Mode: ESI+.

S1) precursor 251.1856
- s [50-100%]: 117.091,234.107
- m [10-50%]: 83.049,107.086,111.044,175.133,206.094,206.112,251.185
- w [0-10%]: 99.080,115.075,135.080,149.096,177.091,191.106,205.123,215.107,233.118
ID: C12H27O5+; most likely C12H26O5 as [M+H]+. No structure assigned. Class: Organooxygen compounds. RT = 4.8 min.
Annotated peaks: m/z 83.049 C5H7O+ | m/z 99.080 C6H11O+ | m/z 107.086 C8H11+ | m/z 111.044 C6H7O2+ | m/z 115.075 C6H11O2+ | m/z 117.091 C6H13O2+ | m/z 135.080 C9H11O+ | m/z 149.096 C10H13O+ | m/z 175.133 C9H19O3+ (C3H8O2 lost) | m/z 251.185 C12H27O5+ precursor

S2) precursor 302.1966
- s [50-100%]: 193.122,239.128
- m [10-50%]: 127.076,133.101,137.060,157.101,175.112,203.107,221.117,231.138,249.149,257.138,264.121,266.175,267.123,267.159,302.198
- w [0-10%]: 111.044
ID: C15H28NO5+; most likely C15H24O5 as [M+NH4]+. No structure assigned. RT = 4.8 min.
Annotated peaks: m/z 111.044 C6H7O2+ | m/z 127.076 C7H11O2+ | m/z 133.101 C10H13+ | m/z 137.060 C8H9O2+ | m/z 157.101 C12H13+ | m/z 175.112 C12H15O+ | m/z 193.122 C12H17O2+ | m/z 203.107 C13H15O2+ (C2H13NO3 lost) | m/z 221.117 C13H17O3+ (C2H11NO2 lost) | m/z 231.138 C15H19O2+ (H9NO3 lost) | m/z 239.128 C13H19O4+ (C2H9NO lost) | m/z 249.149 C15H21O3+ (2 H2O + NH3 lost) | m/z 257.138 C13H21O5+ (C2H7N lost) | m/z 266.175 C15H24NO3+ (2 H2O lost) | m/z 267.159 C15H23O4+ (H2O + NH3 lost) | m/z 302.198 C15H28NO5+ precursor

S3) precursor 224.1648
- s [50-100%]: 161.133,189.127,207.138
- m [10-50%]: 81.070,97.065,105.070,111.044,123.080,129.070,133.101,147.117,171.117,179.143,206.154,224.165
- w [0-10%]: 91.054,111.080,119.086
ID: Composition C13H22NO2+; not identified further. RT = 4.9 min.
Annotated peaks: m/z 81.070 C6H9+ | m/z 91.054 C7H7+ | m/z 97.065 C6H9O+ | m/z 105.070 C8H9+ | m/z 111.044 C6H7O2+ | m/z 111.080 C7H11O+ | m/z 119.086 C9H11+ | m/z 123.080 C8H11O+ | m/z 129.070 C10H9+ (C3H13NO2 lost) | m/z 133.101 C10H13+ (C3H9NO2 lost) | m/z 147.117 C11H15+ (C2H7NO2 lost) | m/z 161.133 C12H17+ (CH5NO2 lost) | m/z 171.117 C13H15+ (2 H2O + NH3 lost) | m/z 179.143 C12H19O+ (CH3NO lost) | m/z 189.127 C13H17O+ (H2O + NH3 lost) | m/z 206.154 C13H20NO+ (H2O lost) | m/z 207.138 C13H19O2+ (NH3 lost) | m/z 224.165 C13H22NO2+ precursor

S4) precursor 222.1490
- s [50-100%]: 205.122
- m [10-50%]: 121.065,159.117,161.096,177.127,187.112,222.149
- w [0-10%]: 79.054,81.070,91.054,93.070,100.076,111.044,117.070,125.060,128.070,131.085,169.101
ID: Composition C13H20NO2+; not identified further. RT = 4.9 min.
Annotated peaks: m/z 91.054 C7H7+ | m/z 121.065 C8H9O+ | m/z 128.070 C6H10NO2+ (C7H10 lost) | m/z 131.085 C10H11+ (C3H9NO2 lost) | m/z 159.117 C12H15+ (CH5NO2 lost) | m/z 161.096 C11H13O+ (C2H7NO lost) | m/z 169.101 C13H13+ (2 H2O + NH3 lost) | m/z 177.127 C12H17O+ (CH3NO lost) | m/z 187.112 C13H15O+ (H2O + NH3 lost) | m/z 205.122 C13H17O2+ (NH3 lost) | m/z 222.149 C13H20NO2+ precursor

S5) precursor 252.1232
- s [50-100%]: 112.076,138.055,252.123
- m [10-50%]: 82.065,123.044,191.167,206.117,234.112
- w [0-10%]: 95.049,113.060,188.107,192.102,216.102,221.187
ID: Composition C13H18NO4+; not identified further. RT = 4.9 min.
Annotated peaks: m/z 82.065 C5H8N+ | m/z 95.049 C6H7O+ | m/z 112.076 C6H10NO+ | m/z 113.060 C6H9O2+ | m/z 123.044 C7H7O2+ | m/z 138.055 C7H8NO2+ | m/z 188.107 C12H14NO+ (CH2O2 + H2O lost) | m/z 192.102 C11H14NO2+ (C2H4O2 lost) | m/z 206.117 C12H16NO2+ (CH2O2 lost) | m/z 216.102 C13H14NO2+ (2 H2O lost) | m/z 234.112 C13H16NO3+ (H2O lost) | m/z 252.123 C13H18NO4+ precursor

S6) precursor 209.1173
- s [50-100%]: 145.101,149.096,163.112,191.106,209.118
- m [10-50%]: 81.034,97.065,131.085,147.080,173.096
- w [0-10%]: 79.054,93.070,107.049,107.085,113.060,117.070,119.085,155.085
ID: Composition C12H17O3+; not identified further. RT = 5.0 min.
Annotated peaks: m/z 79.054 C6H7+ | m/z 81.034 C5H5O+ | m/z 93.070 C7H9+ | m/z 97.065 C6H9O+ | m/z 107.049 C7H7O+ | m/z 107.085 C8H11+ | m/z 113.060 C6H9O2+ (C6H8O lost) | m/z 117.070 C9H9+ (C3H8O3 lost) | m/z 119.085 C9H11+ (C3H6O3 lost) | m/z 131.085 C10H11+ (C2H6O3 lost) | m/z 145.101 C11H13+ (CH2O2 + H2O lost) | m/z 147.080 C10H11O+ (C2H6O2 lost) | m/z 149.096 C10H13O+ (C2H4O2 lost) | m/z 155.085 C12H11+ (3 H2O lost) | m/z 163.112 C11H15O+ (CH2O2 lost) | m/z 173.096 C12H13O+ (2 H2O lost) | m/z 191.106 C12H15O2+ (H2O lost) | m/z 209.118 C12H17O3+ precursor

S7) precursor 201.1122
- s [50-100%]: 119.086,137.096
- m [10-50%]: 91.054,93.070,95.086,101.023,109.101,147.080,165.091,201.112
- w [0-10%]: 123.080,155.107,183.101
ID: Composition C10H17O4+; not identified further. RT = 5.0 min.
Annotated peaks: m/z 91.054 C7H7+ | m/z 93.070 C7H9+ | m/z 95.086 C7H11+ | m/z 101.023 C4H5O3+ | m/z 109.101 C8H13+ (C2H4O4 lost) | m/z 119.086 C9H11+ (CH6O4 lost) | m/z 137.096 C9H13O+ (CH2O2 + H2O lost) | m/z 147.080 C10H11O+ (3 H2O lost) | m/z 155.107 C9H15O2+ (CH2O2 lost) | m/z 165.091 C10H13O2+ (2 H2O lost) | m/z 201.112 C10H17O4+ precursor

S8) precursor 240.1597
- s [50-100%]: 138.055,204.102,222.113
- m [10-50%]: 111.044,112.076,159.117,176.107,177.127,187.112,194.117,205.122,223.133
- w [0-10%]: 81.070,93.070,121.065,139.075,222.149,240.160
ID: Composition C13H22NO3+; not identified further. RT = 5.1 min.
Annotated peaks: m/z 81.070 C6H9+ | m/z 93.070 C7H9+ | m/z 111.044 C6H7O2+ | m/z 112.076 C6H10NO+ | m/z 121.065 C8H9O+ | m/z 138.055 C7H8NO2+ | m/z 139.075 C8H11O2+ | m/z 159.117 C12H15+ (CH7NO3 lost) | m/z 176.107 C11H14NO+ (C2H8O2 lost) | m/z 177.127 C12H17O+ (CH5NO2 lost) | m/z 187.112 C13H15O+ (2 H2O + NH3 lost) | m/z 194.117 C11H16NO2+ (C2H6O lost) | m/z 205.122 C13H17O2+ (H2O + NH3 lost) | m/z 222.149 C13H20NO2+ (H2O lost) | m/z 223.133 C13H19O3+ (NH3 lost) | m/z 240.160 C13H22NO3+ precursor

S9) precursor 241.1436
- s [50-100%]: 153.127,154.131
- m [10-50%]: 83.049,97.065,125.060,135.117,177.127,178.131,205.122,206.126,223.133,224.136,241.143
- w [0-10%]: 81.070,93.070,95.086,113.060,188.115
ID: Composition C13H21O4+; not identified further. RT = 5.1 min.
Annotated peaks: m/z 81.070 C6H9+ | m/z 83.049 C5H7O+ | m/z 93.070 C7H9+ | m/z 95.086 C7H11+ | m/z 97.065 C6H9O+ | m/z 113.060 C6H9O2+ | m/z 125.060 C7H9O2+ | m/z 135.117 C10H15+ | m/z 153.127 C10H17O+ (C3H4O3 lost) | m/z 177.127 C12H17O+ (CH2O2 + H2O lost) | m/z 205.122 C13H17O2+ (2 H2O lost) | m/z 223.133 C13H19O3+ (H2O lost) | m/z 241.143 C13H21O4+ precursor

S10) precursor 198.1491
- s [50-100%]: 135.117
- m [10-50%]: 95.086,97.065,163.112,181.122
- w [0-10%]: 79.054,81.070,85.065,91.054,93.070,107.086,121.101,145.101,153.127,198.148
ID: Composition C11H20NO2+; not identified further. RT = 5.2 min.
Annotated peaks: m/z 79.054 C6H7+ | m/z 81.070 C6H9+ | m/z 91.054 C7H7+ | m/z 93.070 C7H9+ | m/z 95.086 C7H11+ | m/z 97.065 C6H9O+ | m/z 107.086 C8H11+ (C3H9NO2 lost) | m/z 135.117 C10H15+ (CH5NO2 lost) | m/z 145.101 C11H13+ (2 H2O + NH3 lost) | m/z 153.127 C10H17O+ (CH3NO lost) | m/z 163.112 C11H15O+ (H2O + NH3 lost) | m/z 181.122 C11H17O2+ (NH3 lost) | m/z 198.148 C11H20NO2+ precursor

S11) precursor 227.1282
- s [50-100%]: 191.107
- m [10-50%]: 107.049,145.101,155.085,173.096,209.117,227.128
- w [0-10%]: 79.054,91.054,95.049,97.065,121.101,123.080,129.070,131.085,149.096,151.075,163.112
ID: Composition C12H19O4+; not identified further. RT = 5.2 min.
Annotated peaks: m/z 79.054 C6H7+ | m/z 95.049 C6H7O+ | m/z 97.065 C6H9O+ | m/z 107.049 C7H7O+ | m/z 131.085 C10H11+ (C2H8O4 lost) | m/z 145.101 C11H13+ (CH6O4 lost) | m/z 155.085 C12H11+ (H8O4 lost) | m/z 163.112 C11H15O+ (CH2O2 + H2O lost) | m/z 173.096 C12H13O+ (3 H2O lost) | m/z 191.107 C12H15O2+ (2 H2O lost) | m/z 209.117 C12H17O3+ (H2O lost) | m/z 227.128 C12H19O4+ precursor

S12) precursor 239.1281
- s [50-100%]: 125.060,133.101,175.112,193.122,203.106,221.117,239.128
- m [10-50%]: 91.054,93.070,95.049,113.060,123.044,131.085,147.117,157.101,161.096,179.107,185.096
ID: Composition C13H19O4+; not identified further. RT = 5.2 min.
Annotated peaks: m/z 91.054 C7H7+ | m/z 93.070 C7H9+ | m/z 95.049 C6H7O+ | m/z 113.060 C6H9O2+ | m/z 123.044 C7H7O2+ | m/z 125.060 C7H9O2+ | m/z 131.085 C10H11+ | m/z 133.101 C10H13+ | m/z 147.117 C11H15+ (C2H4O4 lost) | m/z 157.101 C12H13+ (CH6O4 lost) | m/z 161.096 C11H13O+ (C2H6O3 lost) | m/z 175.112 C12H15O+ (CH2O2 + H2O lost) | m/z 179.107 C11H15O2+ (C2H4O2 lost) | m/z 185.096 C13H13O+ (3 H2O lost) | m/z 193.122 C12H17O2+ (CH2O2 lost) | m/z 203.106 C13H15O2+ (2 H2O lost) | m/z 221.117 C13H17O3+ (H2O lost) | m/z 239.128 C13H19O4+ precursor

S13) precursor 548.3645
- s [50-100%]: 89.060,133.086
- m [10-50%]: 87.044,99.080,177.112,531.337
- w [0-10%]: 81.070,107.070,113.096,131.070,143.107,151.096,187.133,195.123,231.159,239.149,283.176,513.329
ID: C24H54NO12+; most likely C24H50O12 as [M+NH4]+. No structure assigned. RT = 5.3 min.
Annotated peaks: m/z 81.070 C6H9+ | m/z 87.044 C4H7O2+ | m/z 89.060 C4H9O2+ | m/z 99.080 C6H11O+ | m/z 131.070 C6H11O3+ | m/z 133.086 C6H13O3+ | m/z 143.107 C8H15O2+ | m/z 151.096 C6H15O4+ | m/z 177.112 C8H17O4+ | m/z 195.123 C8H19O5+ | m/z 231.159 C12H23O4+ | m/z 239.149 C10H23O6+ | m/z 283.176 C12H27O7+ | m/z 531.337 C24H51O12+ (NH3 lost)

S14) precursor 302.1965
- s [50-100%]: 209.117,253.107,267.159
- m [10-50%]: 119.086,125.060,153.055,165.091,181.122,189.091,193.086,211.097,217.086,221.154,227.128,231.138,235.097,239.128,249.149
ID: C15H28NO5+; most likely C15H24O5 as [M+NH4]+. No structure assigned. RT = 5.3 min.
Annotated peaks: m/z 119.086 C9H11+ | m/z 125.060 C7H9O2+ | m/z 153.055 C8H9O3+ | m/z 165.091 C10H13O2+ | m/z 181.122 C11H17O2+ | m/z 189.091 C12H13O2+ | m/z 209.117 C12H17O3+ (C3H11NO2 lost) | m/z 221.154 C14H21O2+ (CH7NO3 lost) | m/z 227.128 C12H19O4+ (C3H9NO lost) | m/z 231.138 C15H19O2+ (H9NO3 lost) | m/z 239.128 C13H19O4+ (C2H9NO lost) | m/z 249.149 C15H21O3+ (2 H2O + NH3 lost) | m/z 267.159 C15H23O4+ (H2O + NH3 lost)

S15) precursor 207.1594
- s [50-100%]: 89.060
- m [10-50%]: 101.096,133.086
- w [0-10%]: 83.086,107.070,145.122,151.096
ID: Composition C10H23O4+; not identified further. RT = 5.3 min.
Annotated peaks: m/z 83.086 C6H11+ | m/z 89.060 C4H9O2+ | m/z 101.096 C6H13O+ | m/z 133.086 C6H13O3+ (C4H10O lost) | m/z 151.096 C6H15O4+ (C4H8 lost)

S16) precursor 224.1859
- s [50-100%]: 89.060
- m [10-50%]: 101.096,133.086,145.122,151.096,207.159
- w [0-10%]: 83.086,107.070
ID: C10H22O4, seen as [M+NH4]+; assigned to Triethylene glycol monobutyl ether, CCCCOCCOCCOCCO. RT = 5.3 min.
Annotated peaks: m/z 83.086 C6H11+ | m/z 89.060 C4H9O2+ from *CCOCCO | m/z 101.096 C6H13O+ from *CCOCCCC | m/z 145.122 C8H17O2+ from *CCOCCOCCCC | m/z 151.096 C6H15O4+ from *OCCOCCOCCO | m/z 207.159 C10H23O4+ (NH3 lost)
Chance of each structure for C10H22O4 [M+NH4]+: Triethylene glycol monobutyl ether, CCCCOCCOCCOCCO, p=96% | something else, p=4%

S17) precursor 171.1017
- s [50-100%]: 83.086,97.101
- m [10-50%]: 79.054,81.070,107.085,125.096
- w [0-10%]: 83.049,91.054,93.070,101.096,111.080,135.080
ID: Composition C9H15O3+; not identified further. RT = 5.3 min.
Annotated peaks: m/z 79.054 C6H7+ (C3H8O3 lost) | m/z 81.070 C6H9+ (C3H6O3 lost) | m/z 83.049 C5H7O+ (C4H8O2 lost) | m/z 83.086 C6H11+ (C3H4O3 lost) | m/z 93.070 C7H9+ (C2H6O3 lost) | m/z 97.101 C7H13+ (C2H2O3 lost) | m/z 107.085 C8H11+ (CH2O2 + H2O lost) | m/z 125.096 C8H13O+ (CH2O2 lost)

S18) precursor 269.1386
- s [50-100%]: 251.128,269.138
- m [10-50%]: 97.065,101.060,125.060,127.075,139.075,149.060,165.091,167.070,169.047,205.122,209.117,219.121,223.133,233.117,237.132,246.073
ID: Composition C14H21O5+; not identified further. RT = 5.4 min.
Annotated peaks: m/z 97.065 C6H9O+ | m/z 101.060 C5H9O2+ | m/z 125.060 C7H9O2+ | m/z 127.075 C7H11O2+ | m/z 139.075 C8H11O2+ | m/z 149.060 C9H9O2+ | m/z 165.091 C10H13O2+ | m/z 167.070 C9H11O3+ | m/z 205.122 C13H17O2+ (CH2O2 + H2O lost) | m/z 209.117 C12H17O3+ (C2H4O2 lost) | m/z 223.133 C13H19O3+ (CH2O2 lost) | m/z 233.117 C14H17O3+ (2 H2O lost) | m/z 251.128 C14H19O4+ (H2O lost) | m/z 269.138 C14H21O5+ precursor

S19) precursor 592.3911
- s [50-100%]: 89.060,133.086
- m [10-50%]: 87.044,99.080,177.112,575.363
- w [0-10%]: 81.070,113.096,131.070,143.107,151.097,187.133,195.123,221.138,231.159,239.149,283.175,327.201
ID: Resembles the [M+NH4]+ spectrum of dodecaethylene glycol (OCCOCCOCCOCCOCCOCCOCCOCCOCCOCCOCCOCCO, m/z 564.3590); the precursor differs by +C2H4. Likely C26H54O13, observed as [M+NH4]+. The link is tentative. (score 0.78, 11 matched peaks). RT = 5.4 min.
Annotated peaks: m/z 87.044 C4H7O2+ | m/z 89.060 C4H9O2+ | m/z 131.070 C6H11O3+ | m/z 133.086 C6H13O3+ | m/z 177.112 C8H17O4+ | m/z 221.138 C10H21O5+ | m/z 575.363 C26H55O13+ (NH3 lost)

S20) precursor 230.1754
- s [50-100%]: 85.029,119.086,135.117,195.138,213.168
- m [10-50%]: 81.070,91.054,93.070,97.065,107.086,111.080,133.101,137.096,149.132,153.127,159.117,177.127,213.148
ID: C12H24NO3+; most likely C12H20O3 as [M+NH4]+. No structure assigned. RT = 5.4 min.
Annotated peaks: m/z 81.070 C6H9+ | m/z 85.029 C4H5O2+ | m/z 91.054 C7H7+ | m/z 93.070 C7H9+ | m/z 97.065 C6H9O+ | m/z 107.086 C8H11+ | m/z 111.080 C7H11O+ | m/z 119.086 C9H11+ | m/z 133.101 C10H13+ (C2H11NO3 lost) | m/z 135.117 C10H15+ (C2H9NO3 lost) | m/z 137.096 C9H13O+ (C3H11NO2 lost) | m/z 149.132 C11H17+ (CH7NO3 lost) | m/z 153.127 C10H17O+ (C2H7NO2 lost) | m/z 159.117 C12H15+ (H9NO3 lost) | m/z 177.127 C12H17O+ (2 H2O + NH3 lost) | m/z 195.138 C12H19O2+ (H2O + NH3 lost) | m/z 213.148 C12H21O3+ (NH3 lost)

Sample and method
Source given for the study: environmental samples
Acquired on: Q Exactive
Preparation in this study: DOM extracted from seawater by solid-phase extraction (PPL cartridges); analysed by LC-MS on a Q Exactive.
Method: Q Exactive LC-MS
Material: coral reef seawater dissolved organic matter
Setting: coral reef
Extract: solid-phase extraction (PPL)
Title: DOM - Curacao Coral Reef
MassIVE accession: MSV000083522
